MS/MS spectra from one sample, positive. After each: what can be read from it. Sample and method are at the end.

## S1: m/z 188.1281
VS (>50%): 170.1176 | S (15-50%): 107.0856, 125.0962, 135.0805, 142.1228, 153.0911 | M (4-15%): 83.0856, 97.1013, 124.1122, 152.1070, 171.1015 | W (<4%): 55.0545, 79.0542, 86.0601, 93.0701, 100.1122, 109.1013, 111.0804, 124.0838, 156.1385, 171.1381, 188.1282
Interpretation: Ion C9H18NO3+, likely [M+H]+ of C9H17NO3; structure open. Class: Fatty Acyls. Elutes at 11.0 min.
Peak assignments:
  83.0856: C6H11+
  97.1013: C7H13+
  107.0856: C8H11+
  124.1122: C8H14N+
  125.0962: C8H13O+
  135.0805: C9H11O+
  142.1228: C8H16NO+
  152.1070: C9H14NO+
  153.0911: C9H13O2+
  170.1176: C9H16NO2+
  171.1015: C9H15O3+
  188.1282: C9H18NO3+ precursor
Candidates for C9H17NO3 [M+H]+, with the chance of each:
  9-amino-9-oxononanoic acid, NC(=O)CCCCCCCC(=O)O (0.37)
  8-amino-7-oxononanoic acid, CC(N)C(=O)CCCCCC(=O)O (0.07)
  8-amino-2-methyl-8-oxooctanoic acid, CC(CCCCCC(N)=O)C(=O)O (0.05)
  something else (0.51)

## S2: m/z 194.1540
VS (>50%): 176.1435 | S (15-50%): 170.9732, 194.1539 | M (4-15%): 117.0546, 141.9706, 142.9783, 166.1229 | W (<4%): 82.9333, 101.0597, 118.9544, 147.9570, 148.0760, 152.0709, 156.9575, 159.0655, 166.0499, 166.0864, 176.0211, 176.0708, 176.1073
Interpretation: Ion C12H20NO+, likely [M+H]+ of C12H19NO; structure open. Elutes at 10.9 min.
Peak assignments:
  166.1229: C10H16NO+
  176.1435: C12H18N+
  194.1539: C12H20NO+ precursor

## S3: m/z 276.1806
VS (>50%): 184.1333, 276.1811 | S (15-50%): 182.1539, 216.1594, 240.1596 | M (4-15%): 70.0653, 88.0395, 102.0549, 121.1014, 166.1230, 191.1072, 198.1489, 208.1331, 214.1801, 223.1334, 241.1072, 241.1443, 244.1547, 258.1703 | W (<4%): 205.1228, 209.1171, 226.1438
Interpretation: Ion C13H26NO5+, likely [M+H]+ of C13H25NO5; structure open. Elutes at 11.0 min.
Peak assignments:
  70.0653: C4H8N+
  88.0395: C3H6NO2+
  102.0549: C4H8NO2+
  166.1230: C10H16NO+
  182.1539: C11H20NO+
  184.1333: C10H18NO2+
  191.1072: C12H15O2+
  198.1489: C11H20NO2+
  208.1331: C12H18NO2+
  214.1801: C12H24NO2+
  216.1594: C11H22NO3+
  223.1334: C13H19O3+
  240.1596: C13H22NO3+
  241.1443: C13H21O4+
  244.1547: C12H22NO4+
  258.1703: C13H24NO4+
  276.1811: C13H26NO5+ precursor

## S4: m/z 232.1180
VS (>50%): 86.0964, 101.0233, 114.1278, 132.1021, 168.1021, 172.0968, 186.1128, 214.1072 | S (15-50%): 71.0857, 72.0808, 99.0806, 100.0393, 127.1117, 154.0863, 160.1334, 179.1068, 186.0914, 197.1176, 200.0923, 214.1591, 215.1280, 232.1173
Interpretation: Ion C10H18NO5+, likely [M+H]+ of C10H17NO5; structure open. Class: Carboxylic acids and derivatives. Elutes at 11.0 min.
Peak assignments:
  71.0857: C5H11+
  72.0808: C4H10N+
  86.0964: C5H12N+
  99.0806: C6H11O+
  100.0393: C4H6NO2+
  101.0233: C4H5O3+
  114.1278: C7H16N+
  127.1117: C8H15O+
  132.1021: C6H14NO2+
  154.0863: C8H12NO2+
  160.1334: C8H18NO2+
  168.1021: C9H14NO2+
  172.0968: C8H14NO3+
  186.1128: C9H16NO3+
  200.0923: C9H14NO4+
  214.1072: C10H16NO4+
  232.1173: C10H18NO5+ precursor
Candidates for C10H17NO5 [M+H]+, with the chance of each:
  N-succinyl-leucine, CC(C)CC(NC(=O)CCC(=O)O)C(=O)O (0.19)
  2-(3-carboxypropanoylamino)-3-methylpentanoic acid, CCC(C)C(NC(=O)CCC(=O)O)C(=O)O (0.16)
  something else (0.65)

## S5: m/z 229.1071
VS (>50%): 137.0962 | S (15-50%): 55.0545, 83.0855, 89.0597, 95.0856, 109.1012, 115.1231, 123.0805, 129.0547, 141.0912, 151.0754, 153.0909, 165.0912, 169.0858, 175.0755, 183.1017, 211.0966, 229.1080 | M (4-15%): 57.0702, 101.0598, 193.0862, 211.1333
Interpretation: Ion C11H17O5+, likely [M+H]+ of C11H16O5; structure open. Elutes at 11.1 min.
Peak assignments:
  55.0545: C4H7+
  57.0702: C4H9+
  83.0855: C6H11+
  89.0597: C4H9O2+
  95.0856: C7H11+
  101.0598: C5H9O2+
  109.1012: C8H13+
  123.0805: C8H11O+
  129.0547: C6H9O3+
  137.0962: C9H13O+
  141.0912: C8H13O2+
  151.0754: C9H11O2+
  153.0909: C9H13O2+
  165.0912: C10H13O2+
  169.0858: C9H13O3+
  175.0755: C11H11O2+
  183.1017: C10H15O3+
  193.0862: C11H13O3+
  211.0966: C11H15O4+
  229.1080: C11H17O5+ precursor

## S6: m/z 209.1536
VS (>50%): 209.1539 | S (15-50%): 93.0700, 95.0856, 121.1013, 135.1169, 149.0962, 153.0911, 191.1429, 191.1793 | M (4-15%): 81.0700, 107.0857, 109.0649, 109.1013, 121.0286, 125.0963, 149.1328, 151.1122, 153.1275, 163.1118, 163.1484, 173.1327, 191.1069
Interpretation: Composition C13H21O2+; not identified further. Elutes at 11.0 min.
Peak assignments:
  81.0700: C6H9+
  93.0700: C7H9+
  95.0856: C7H11+
  107.0857: C8H11+
  109.0649: C7H9O+
  109.1013: C8H13+
  125.0963: C8H13O+
  135.1169: C10H15+
  149.0962: C10H13O+
  149.1328: C11H17+
  151.1122: C10H15O+
  153.0911: C9H13O2+
  153.1275: C10H17O+
  163.1118: C11H15O+
  163.1484: C12H19+
  173.1327: C13H17+
  191.1429: C13H19O+
  209.1539: C13H21O2+ precursor

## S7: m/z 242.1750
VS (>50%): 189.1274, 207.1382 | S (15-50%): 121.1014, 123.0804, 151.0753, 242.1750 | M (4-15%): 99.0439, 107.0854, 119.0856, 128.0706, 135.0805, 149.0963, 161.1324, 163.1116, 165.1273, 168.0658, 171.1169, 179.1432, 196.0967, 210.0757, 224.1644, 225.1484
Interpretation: Composition C13H24NO3+; not identified further. Elutes at 11.1 min.
Peak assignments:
  99.0439: C5H7O2+
  107.0854: C8H11+
  119.0856: C9H11+
  123.0804: C8H11O+
  149.0963: C10H13O+
  161.1324: C12H17+
  163.1116: C11H15O+
  165.1273: C11H17O+
  171.1169: C13H15+
  179.1432: C12H19O+
  189.1274: C13H17O+
  207.1382: C13H19O2+
  224.1644: C13H22NO2+
  225.1484: C13H21O3+
  242.1750: C13H24NO3+ precursor

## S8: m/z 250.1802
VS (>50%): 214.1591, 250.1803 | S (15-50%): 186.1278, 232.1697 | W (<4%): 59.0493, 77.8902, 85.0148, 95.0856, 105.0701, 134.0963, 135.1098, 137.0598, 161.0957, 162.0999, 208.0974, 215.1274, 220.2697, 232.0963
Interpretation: Ion C15H24NO2+, likely [M+H]+ of C15H23NO2; structure open. Elutes at 11.0 min.
Peak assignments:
  186.1278: C13H16N+
  214.1591: C15H20N+
  232.1697: C15H22NO+
  250.1803: C15H24NO2+ precursor

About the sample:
Source given for the study: environmental samples
Sample metadata: extract: PPL solid-phase extraction; method: laboratory 24; material: algae extract
Dataset: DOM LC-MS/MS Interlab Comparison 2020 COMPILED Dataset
